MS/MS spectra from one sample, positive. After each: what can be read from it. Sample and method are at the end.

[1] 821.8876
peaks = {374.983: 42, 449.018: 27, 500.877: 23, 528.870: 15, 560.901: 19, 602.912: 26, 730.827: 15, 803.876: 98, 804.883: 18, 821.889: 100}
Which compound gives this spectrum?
Tentative: Iohexol (C19H26I3N3O9, [M+H]+), CC(=O)N(CC(O)CO)c1c(I)c(C(=O)NCC(O)CO)c(I)c(C(=O)NCC(O)CO)c1I, or a close isomer. RT = 0.5 min

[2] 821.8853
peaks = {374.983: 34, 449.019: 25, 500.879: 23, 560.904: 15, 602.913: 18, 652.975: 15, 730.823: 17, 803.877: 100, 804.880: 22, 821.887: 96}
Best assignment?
Level 3: C19H26I3N3O9 | [M+H]+ | Iohexol or isomer | c1(I)c(C(=O)NCC(O)CO)c(I)c(C(=O)NCC(O)CO)c(I)c1N(CC(O)CO)C(C)=O. Compound class: Benzenoids > Benzene and substituted derivatives. RT = 0.7 min

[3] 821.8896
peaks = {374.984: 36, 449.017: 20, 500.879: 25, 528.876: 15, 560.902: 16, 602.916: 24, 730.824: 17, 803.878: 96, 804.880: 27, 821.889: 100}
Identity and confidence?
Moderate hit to Iohexol, CC(=O)N(CC(O)CO)c1c(I)c(C(=O)NCC(O)CO)c(I)c(C(=O)NCC(O)CO)c1I; C19H26I3N3O9 as [M+H]+. The formula is firmer than the structure. Class: Benzenoids > Benzene and substituted derivatives. RT = 0.7 min

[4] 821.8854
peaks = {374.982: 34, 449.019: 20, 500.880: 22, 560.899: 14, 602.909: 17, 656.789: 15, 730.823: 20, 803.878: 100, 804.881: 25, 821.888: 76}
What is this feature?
Tentative: Iohexol (C19H26I3N3O9, [M+H]+), CC(=O)N(CC(O)CO)c1c(I)c(C(=O)NCC(O)CO)c(I)c(C(=O)NCC(O)CO)c1I, or a close isomer. (Benzenoids > Benzene and substituted derivatives). RT = 0.7 min

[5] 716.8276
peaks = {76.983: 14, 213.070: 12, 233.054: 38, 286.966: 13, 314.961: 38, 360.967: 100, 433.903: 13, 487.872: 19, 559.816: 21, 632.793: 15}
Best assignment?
No confident match or formula. RT = 0.9 min

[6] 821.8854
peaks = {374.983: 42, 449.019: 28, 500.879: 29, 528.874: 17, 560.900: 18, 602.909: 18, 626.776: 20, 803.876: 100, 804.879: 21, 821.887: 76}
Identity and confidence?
The ion is best explained as . RT = 0.9 min

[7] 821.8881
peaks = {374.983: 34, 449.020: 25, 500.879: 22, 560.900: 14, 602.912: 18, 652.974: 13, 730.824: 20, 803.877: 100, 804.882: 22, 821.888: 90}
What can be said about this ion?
Formula C19H26I3N3O9, ion [M+H]+. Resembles Iohexol (c1(I)c(C(=O)NCC(O)CO)c(I)c(C(=O)NCC(O)CO)c(I)c1N(CC(O)CO)C(C)=O) but not peak for peak; possibly an isomer. RT = 1.2 min

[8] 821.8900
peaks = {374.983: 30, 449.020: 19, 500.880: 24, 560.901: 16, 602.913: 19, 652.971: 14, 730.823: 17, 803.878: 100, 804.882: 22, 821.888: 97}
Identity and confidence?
Tentative: Iohexol (C19H26I3N3O9, [M+H]+), CC(=O)N(CC(O)CO)c1c(I)c(C(=O)NCC(O)CO)c(I)c(C(=O)NCC(O)CO)c1I, or a close isomer. RT = 1.3 min

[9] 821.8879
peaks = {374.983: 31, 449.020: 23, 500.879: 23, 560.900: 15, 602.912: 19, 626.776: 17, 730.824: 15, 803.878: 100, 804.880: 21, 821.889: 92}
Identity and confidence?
[M+H]+ of C19H26I3N3O9. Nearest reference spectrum Iohexol, CC(=O)N(CC(O)CO)c1c(I)c(C(=O)NCC(O)CO)c(I)c(C(=O)NCC(O)CO)c1I; the fit is partial, so an isomer is as likely. Compound class: Benzenoids > Benzene and substituted derivatives. RT = 1.3 min

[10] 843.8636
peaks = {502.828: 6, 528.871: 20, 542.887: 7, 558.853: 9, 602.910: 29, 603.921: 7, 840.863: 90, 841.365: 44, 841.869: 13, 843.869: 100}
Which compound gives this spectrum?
Not annotated. RT = 1.4 min

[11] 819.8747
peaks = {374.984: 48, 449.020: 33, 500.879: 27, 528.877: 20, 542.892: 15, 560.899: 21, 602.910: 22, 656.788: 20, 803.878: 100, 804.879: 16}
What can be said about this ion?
No annotation. RT = 1.6 min

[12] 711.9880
peaks = {249.083: 27, 321.106: 100, 322.109: 19, 500.881: 32, 530.878: 14, 560.896: 17, 602.913: 52, 651.975: (21, "C16H19BrN3O20+ (loss of CHFN2)"), 693.976: (75, "C17H18BrFN5O19+ (loss of H2O)"), 694.978: 56}
Annotation?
Ion C17H20BrFN5O20+; neutral C17H19BrFN5O20, RDBE 10; structure open. RT = 2.1 min

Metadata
Organism: Homo sapiens
Acquired on: maXis
Study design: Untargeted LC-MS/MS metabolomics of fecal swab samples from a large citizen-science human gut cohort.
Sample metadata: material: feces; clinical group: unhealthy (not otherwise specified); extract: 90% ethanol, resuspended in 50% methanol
Project: AmericanGut3K dataset
Accession: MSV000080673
